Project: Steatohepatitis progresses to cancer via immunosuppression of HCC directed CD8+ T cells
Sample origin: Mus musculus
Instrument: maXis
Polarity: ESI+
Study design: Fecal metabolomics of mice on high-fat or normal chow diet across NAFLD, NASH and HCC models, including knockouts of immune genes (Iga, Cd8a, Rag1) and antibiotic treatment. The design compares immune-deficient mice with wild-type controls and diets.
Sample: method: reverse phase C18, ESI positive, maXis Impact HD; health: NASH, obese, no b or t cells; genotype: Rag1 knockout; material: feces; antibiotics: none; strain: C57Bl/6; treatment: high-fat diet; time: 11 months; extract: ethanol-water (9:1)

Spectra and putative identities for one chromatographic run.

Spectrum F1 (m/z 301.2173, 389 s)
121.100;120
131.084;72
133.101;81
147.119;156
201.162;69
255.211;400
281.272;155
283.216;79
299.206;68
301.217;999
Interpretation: Composition C20H29O2+; not identified further.
Peak assignments: 133.101: C10H13+ | 147.119: C11H15+ | 255.211: C19H27+ (CH2O2 lost) | 301.217: precursor

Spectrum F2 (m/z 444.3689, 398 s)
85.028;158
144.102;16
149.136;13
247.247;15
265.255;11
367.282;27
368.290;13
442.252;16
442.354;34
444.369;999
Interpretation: acylcarnitine; CAR 18:0;O; C25H49NO5; [M+H]+.
Peak assignments: 144.102: C7H14NO2+ | 265.255: C18H33O+ | 444.369: precursor

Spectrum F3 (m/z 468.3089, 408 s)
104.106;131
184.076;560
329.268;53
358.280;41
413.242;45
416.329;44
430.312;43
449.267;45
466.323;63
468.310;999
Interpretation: Composition C22H47NO7P+; not identified further.
Peak assignments: 184.076: C12H10NO+ | 468.310: precursor

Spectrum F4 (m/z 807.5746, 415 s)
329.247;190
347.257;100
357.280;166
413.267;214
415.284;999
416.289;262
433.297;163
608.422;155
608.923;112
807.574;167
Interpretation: Composition C48H80NaO8+; not identified further. Class: Steroids and steroid derivatives.
Peak assignments: 347.257: C20H36NaO3+ | 413.267: C24H38NaO4+ | 415.284: C24H40NaO4+

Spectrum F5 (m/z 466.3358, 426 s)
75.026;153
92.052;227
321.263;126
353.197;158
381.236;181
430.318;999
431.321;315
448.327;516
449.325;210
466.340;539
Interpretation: Composition C27H48NO3S+; not identified further. Class: Steroids and steroid derivatives.
Structure candidates for C27H47NO3S [M+H]+, most likely first: 0.22 CSCCNC(=O)CCC(C)C1CCC2C3C(O)CC4CC(O)CCC4(C)C3CCC12C | 0.15 CSCCNC(=O)CCC(C)C1CCC2C3CCC4CC(O)CCC4(C)C3CC(O)C12C | 0.63 none of these
Peak assignments: 75.026: C3H7S+ | 92.052: C3H10NS+ | 321.263: C21H37S+ | 381.236: C21H35NO3S+• | 430.318: C27H44NOS+ (2 H2O lost) | 448.327: C27H46NO2S+ (H2O lost) | 466.340: precursor

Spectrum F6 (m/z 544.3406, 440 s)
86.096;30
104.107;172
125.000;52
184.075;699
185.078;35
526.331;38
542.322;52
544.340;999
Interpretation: Fragments are those of a lysophosphatidylcholine. Mass fits LPC 20:4, C28H50NO7P, as [M+H]+.
Peak assignments: 86.096: C5H12N+ | 104.107: C5H14NO+ | 125.000: C2H6O4P+ | 184.075: C5H15NO4P+ | 526.331: C28H49NO6P+ (H2O lost) | 544.340: precursor

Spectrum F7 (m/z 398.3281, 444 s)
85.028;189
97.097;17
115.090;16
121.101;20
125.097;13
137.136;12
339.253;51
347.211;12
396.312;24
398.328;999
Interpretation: Composition C23H44NO4+; not identified further. Class: Fatty Acyls.
Peak assignments: 85.028: C4H5O2+ | 121.101: C9H13+ | 125.097: C8H13O+ | 398.328: precursor

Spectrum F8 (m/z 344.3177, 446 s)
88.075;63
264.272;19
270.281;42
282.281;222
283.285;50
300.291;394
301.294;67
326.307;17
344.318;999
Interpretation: Likely formula C20H41NO3 ([M+H]+, ion C20H42NO3+).
Structure candidates for C20H41NO3 [M+H]+, most likely first: 0.10 4-(hydroxymethyl)-2-methyl-6-tetradecyl-1,3-oxazinan-5-ol, CCCCCCCCCCCCCCC1OC(C)NC(CO)C1O | 0.90 none of these
Peak assignments: 88.075: C4H10NO+ | 270.281: C17H36NO+ (C3H6O2 lost) | 282.281: C18H36NO+ (C2H6O2 lost) | 300.291: C18H38NO2+ (C2H4O lost) | 326.307: C20H40NO2+ (H2O lost) | 344.318: precursor

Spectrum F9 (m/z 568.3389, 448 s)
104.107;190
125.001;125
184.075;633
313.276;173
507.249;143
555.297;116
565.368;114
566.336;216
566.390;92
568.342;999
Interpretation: Composition C28H52NNaO7P+; not identified further. Class: Glycerophospholipids. Another ion of the same compound would help confirm this.
Peak assignments: 104.107: C5H14NO+ | 313.276: C19H37O3+ | 568.342: precursor

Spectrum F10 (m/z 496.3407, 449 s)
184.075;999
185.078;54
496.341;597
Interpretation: Composition C24H51NO7P+; not identified further. Class: Glycerophospholipids.
Peak assignments: 184.075: C5H15NO4P+ | 496.341: precursor

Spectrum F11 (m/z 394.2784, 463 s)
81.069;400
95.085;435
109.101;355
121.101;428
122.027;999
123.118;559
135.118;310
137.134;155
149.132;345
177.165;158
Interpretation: Likely formula C23H39NO2S ([M+H]+, ion C23H40NO2S+). Class: Prenol lipids.
Structure candidates for C23H39NO2S [M+H]+, most likely first: 0.45 S-geranylgeranyl-cysteine, CC(C)=CCCC(C)=CCCC(C)=CCCC(C)=CCSCC(N)C(=O)O | 0.06 CC(C)=CCCC(C)=CCC(C=C(C)CCC=C(C)C)SCC(N)C(=O)O | 0.06 CC(C)=CCCC(C)=CCCC(C)=CCCC(C)=CCNC(CS)C(=O)O | 0.43 none of these
Peak assignments: 81.069: C6H9+ | 95.085: C7H11+ | 109.101: C8H13+ | 121.101: C9H13+ | 122.027: C3H8NO2S+ | 123.118: C9H15+ | 135.118: C10H15+ | 137.134: C10H17+ | 177.165: C13H21+

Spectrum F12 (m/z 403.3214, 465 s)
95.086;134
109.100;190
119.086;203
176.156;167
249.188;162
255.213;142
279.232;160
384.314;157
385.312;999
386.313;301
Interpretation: Composition C26H43O3+; not identified further.
Peak assignments: 95.086: C7H11+ | 119.086: C9H11+ | 176.156: C13H20+• | 255.213: C19H27+ | 279.232: C18H31O2+ | 385.312: C26H41O2+ (H2O lost)

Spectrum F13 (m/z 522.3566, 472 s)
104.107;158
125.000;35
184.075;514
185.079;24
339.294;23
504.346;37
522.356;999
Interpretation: Level 3: LPC 18:1 | C26H52NO7P | [M+H]+.
Peak assignments: 104.107: C5H14NO+ | 125.000: C2H6O4P+ | 184.075: C5H15NO4P+ | 504.346: C26H51NO6P+ (H2O lost) | 522.356: precursor

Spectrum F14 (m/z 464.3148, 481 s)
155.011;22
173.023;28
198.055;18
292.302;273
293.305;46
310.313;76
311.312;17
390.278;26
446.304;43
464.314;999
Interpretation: Likely formula C23H46NO6P ([M+H]+, ion C23H47NO6P+). Class: Glycerophospholipids.
Structure candidates for C23H46NO6P [M+H]+, most likely first: 0.14 CCCCCC=CCC=CCCCCCCCCNCCOP(=O)(O)OCC(O)CO (in silico) | 0.86 none of these
Peak assignments: 155.011: C3H8O5P+ | 173.023: C3H10O6P+ | 292.302: C20H38N+ | 310.313: C20H40NO+ | 390.278: C20H41NO4P+ (C3H6O2 lost) | 446.304: C23H45NO5P+ (H2O lost) | 464.314: precursor

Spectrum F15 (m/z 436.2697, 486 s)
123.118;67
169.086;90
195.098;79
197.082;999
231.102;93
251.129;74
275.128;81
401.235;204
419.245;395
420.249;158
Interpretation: Composition C24H38NO6+; not identified further.
Structure candidates for C24H34O6 [M+NH4]+, most likely first: 0.25 Mexrenoic acid, COC(=O)C1CC2=CC(=O)CCC2(C)C2CCC3(C)C(CCC3(O)CCC(=O)O)C12 | 0.75 none of these
Peak assignments: 123.118: C9H15+ | 169.086: C9H13O3+ | 197.082: C10H13O4+ | 231.102: C14H15O3+ | 251.129: C14H19O4+ | 275.128: C16H19O4+ | 401.235: C24H33O5+ (H2O + NH3 lost) | 419.245: C24H35O6+ (NH3 lost)

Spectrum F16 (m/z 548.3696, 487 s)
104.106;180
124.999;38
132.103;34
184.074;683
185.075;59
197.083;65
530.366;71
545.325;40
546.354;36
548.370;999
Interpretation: Lipid: LPC 20:2 (C28H54NO7P, [M+H]+).
Peak assignments: 132.103: C6H14NO2+ | 184.074: C5H15NO4P+ | 197.083: C10H13O4+ | 530.366: C28H53NO6P+ (H2O lost) | 548.370: precursor

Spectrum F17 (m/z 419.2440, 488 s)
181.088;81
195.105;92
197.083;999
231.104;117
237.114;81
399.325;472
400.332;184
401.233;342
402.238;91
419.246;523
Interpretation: Composition C24H35O6+; not identified further. Class: Prenol lipids.
Peak assignments: 181.088: C10H13O3+ | 197.083: C10H13O4+ | 231.104: C14H15O3+ | 237.114: C13H17O4+ | 401.233: C24H33O5+ (H2O lost) | 419.246: precursor

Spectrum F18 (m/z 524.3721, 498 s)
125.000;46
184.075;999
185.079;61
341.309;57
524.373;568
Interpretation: Composition C26H55NO7P+; not identified further.
Peak assignments: 125.000: C2H6O4P+ | 184.075: C5H15NO4P+ | 524.373: precursor

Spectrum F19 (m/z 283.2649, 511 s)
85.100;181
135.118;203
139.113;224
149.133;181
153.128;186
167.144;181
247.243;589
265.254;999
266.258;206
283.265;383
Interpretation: Composition C18H35O2+; not identified further.
Peak assignments: 135.118: C10H15+ | 139.113: C9H15O+ | 149.133: C11H17+ | 153.128: C10H17O+ | 167.144: C11H19O+ | 247.243: C18H31+ (2 H2O lost) | 265.254: C18H33O+ (H2O lost) | 283.265: precursor

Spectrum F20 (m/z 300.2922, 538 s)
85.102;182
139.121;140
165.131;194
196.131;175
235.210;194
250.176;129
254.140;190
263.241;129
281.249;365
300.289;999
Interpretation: Unknown.

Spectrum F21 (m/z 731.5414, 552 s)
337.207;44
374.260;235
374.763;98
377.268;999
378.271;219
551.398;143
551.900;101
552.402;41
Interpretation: Composition C42H76NaO8+; not identified further.
Peak assignments: 377.268: C21H38NaO4+

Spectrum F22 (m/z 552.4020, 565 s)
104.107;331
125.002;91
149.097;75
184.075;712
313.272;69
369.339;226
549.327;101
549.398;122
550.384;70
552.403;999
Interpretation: lysophosphatidylcholine; LPC 20:0; C28H58NO7P; [M+H]+.
Peak assignments: 104.107: C5H14NO+ | 149.097: C10H13O+ | 184.075: C5H15NO4P+ | 369.339: C23H45O3+ | 552.403: precursor

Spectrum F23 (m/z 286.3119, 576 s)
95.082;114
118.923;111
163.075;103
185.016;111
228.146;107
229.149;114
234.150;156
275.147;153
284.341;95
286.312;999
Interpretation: Unknown.

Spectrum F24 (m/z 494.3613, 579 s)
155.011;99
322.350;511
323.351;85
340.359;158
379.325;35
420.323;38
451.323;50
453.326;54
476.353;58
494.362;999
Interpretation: [M+H]+ of C25H52NO6P. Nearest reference: LPE O-20:1; the fit is partial. Belongs to ether lysophosphatidylethanolamine.
Peak assignments: 155.011: C3H8O5P+ | 322.350: C22H44N+ | 340.359: C22H46NO+ | 476.353: C25H51NO5P+ (H2O lost) | 494.362: precursor

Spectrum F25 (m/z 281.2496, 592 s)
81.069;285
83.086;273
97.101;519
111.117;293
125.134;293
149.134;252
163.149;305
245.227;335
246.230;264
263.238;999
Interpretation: Composition C18H33O2+; not identified further.
Peak assignments: 83.086: C6H11+ | 97.101: C7H13+ | 111.117: C8H15+ | 125.134: C9H17+ | 149.134: C11H17+ | 163.149: C12H19+ | 245.227: C18H29+ (2 H2O lost) | 263.238: C18H31O+ (H2O lost)

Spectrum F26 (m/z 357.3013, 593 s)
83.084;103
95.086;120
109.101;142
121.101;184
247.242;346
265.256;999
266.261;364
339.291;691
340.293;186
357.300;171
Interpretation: C21H40O4, [M+H]+: MG 18:1 or an isomer (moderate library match). Class: monoacylglycerol.
Peak assignments: 95.086: C7H11+ | 109.101: C8H13+ | 121.101: C9H13+ | 247.242: C18H31+ | 265.256: C18H33O+ (C3H8O3 lost) | 339.291: C21H39O3+ (H2O lost) | 357.300: precursor

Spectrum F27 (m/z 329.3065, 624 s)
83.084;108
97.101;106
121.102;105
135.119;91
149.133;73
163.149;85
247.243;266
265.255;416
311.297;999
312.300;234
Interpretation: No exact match. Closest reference: Methyl 12-hydroxyoctadecanoate, CCCCCCC(O)CCCCCCCCCCC(=O)OC ([M+H]+ 315.2894), shifted by +14.0157 (+CH2). Ion C20H41O3+, neutral C20H40O3. Likely change: one more CH2 (methylated form or homolog). Treat the relationship as a lead only.
Peak assignments: 97.101: C7H13+ | 121.102: C9H13+ | 149.133: C11H17+ | 163.149: C12H19+ | 247.243: C18H31+ (C2H10O3 lost) | 265.255: C18H33O+ (C2H8O2 lost) | 311.297: C20H39O2+ (H2O lost)

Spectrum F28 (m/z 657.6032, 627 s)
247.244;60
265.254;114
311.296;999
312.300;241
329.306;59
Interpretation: Composition C40H81O6+; not identified further. Class: Fatty Acyls.
Peak assignments: 247.244: C18H31+ | 265.254: C18H33O+ | 311.296: C20H39O2+ | 329.306: C20H41O3+

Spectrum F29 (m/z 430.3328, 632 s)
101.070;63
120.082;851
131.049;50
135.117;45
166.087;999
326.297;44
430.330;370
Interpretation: Likely formula C27H43NO3 ([M+H]+, ion C27H44NO3+). Class: Carboxylic acids and derivatives.
Peak assignments: 120.082: C8H10N+ | 135.117: C10H15+ | 166.087: C9H12NO2+ | 430.330: precursor

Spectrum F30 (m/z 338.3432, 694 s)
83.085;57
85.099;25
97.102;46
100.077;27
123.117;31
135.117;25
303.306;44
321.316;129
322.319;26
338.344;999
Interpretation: Likely formula C22H43NO ([M+H]+, ion C22H44NO+). Class: Fatty Acyls.
Peak assignments: 97.102: C7H13+ | 100.077: C5H10NO+ | 123.117: C9H15+ | 135.117: C10H15+ | 303.306: C22H39+ (H2O + NH3 lost) | 321.316: C22H41O+ (NH3 lost) | 338.344: precursor

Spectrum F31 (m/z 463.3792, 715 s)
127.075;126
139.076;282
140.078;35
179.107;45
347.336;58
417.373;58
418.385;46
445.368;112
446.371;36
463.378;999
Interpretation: Composition C29H51O4+; not identified further.
Structure candidates for C29H50O4 [M+H]+, most likely first: 0.19 Alpha-Tocospiro A, CC(=O)C1(O)C(C)=C(C)C(=O)C12CCC(C)(CCCC(C)CCCC(C)CCCC(C)C)O2 | 0.15 CC(=O)C12OC(C)(CCCC(C)CCCC(C)CCCC(C)C)CCC1(O)C(=O)C(C)=C2C | 0.12 CC1=C2CCC(C)(CCCC(C)CCCC(C)CCCC(C)C)OC23OC3(C)C(C)(O)C1=O | 0.06 CC1=C(C)C(=O)C(CCC(C)(O)CCCC(C)CCCC(C)CCCC(C)(C)O)=C(C)C1=O | 0.48 none of these
Peak assignments: 127.075: C7H11O2+ | 139.076: C8H11O2+ | 179.107: C11H15O2+ | 417.373: C28H49O2+ (CH2O2 lost) | 418.385: C28H50O2+• | 445.368: C29H49O3+ (H2O lost) | 463.378: precursor

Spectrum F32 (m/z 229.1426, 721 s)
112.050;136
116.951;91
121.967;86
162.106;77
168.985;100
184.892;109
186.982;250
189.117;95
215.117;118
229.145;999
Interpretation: No annotation.

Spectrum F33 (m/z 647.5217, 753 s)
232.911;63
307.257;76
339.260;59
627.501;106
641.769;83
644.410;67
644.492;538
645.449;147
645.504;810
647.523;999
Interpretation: No annotation.

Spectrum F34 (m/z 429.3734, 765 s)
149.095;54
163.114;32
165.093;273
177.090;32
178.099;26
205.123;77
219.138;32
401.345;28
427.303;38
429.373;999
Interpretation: Composition C29H49O2+; not identified further.
Peak assignments: 163.114: C11H15O+ | 165.093: C10H13O2+ | 205.123: C13H17O2+ | 219.138: C14H19O2+ | 401.345: C27H45O2+ (C2H4 lost) | 429.373: precursor

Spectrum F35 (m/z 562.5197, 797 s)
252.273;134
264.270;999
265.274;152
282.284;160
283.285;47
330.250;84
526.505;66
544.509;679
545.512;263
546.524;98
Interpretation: Likely formula C36H67NO3 ([M+H]+, ion C36H68NO3+). Class: Sphingolipids.
Peak assignments: 264.270: C18H34N+ | 544.509: C36H66NO2+ (H2O lost)

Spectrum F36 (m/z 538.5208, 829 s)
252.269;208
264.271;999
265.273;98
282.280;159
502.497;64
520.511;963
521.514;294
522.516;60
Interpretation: Level 3: Cer 18:1;O2/16:0 | C34H67NO3 | [M+H]+.
Peak assignments: 252.269: C17H34N+ | 264.271: C18H34N+ | 282.280: C18H36NO+ | 520.511: C34H66NO2+ (H2O lost)

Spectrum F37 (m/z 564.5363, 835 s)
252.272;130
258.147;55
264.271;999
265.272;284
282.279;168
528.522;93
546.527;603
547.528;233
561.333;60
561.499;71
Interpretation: Level 3: Cer 18:1;O2/18:1 | C36H69NO3 | [M+H]+.
Peak assignments: 264.271: C18H34N+ | 282.279: C18H36NO+ | 546.527: C36H68NO2+ (H2O lost)
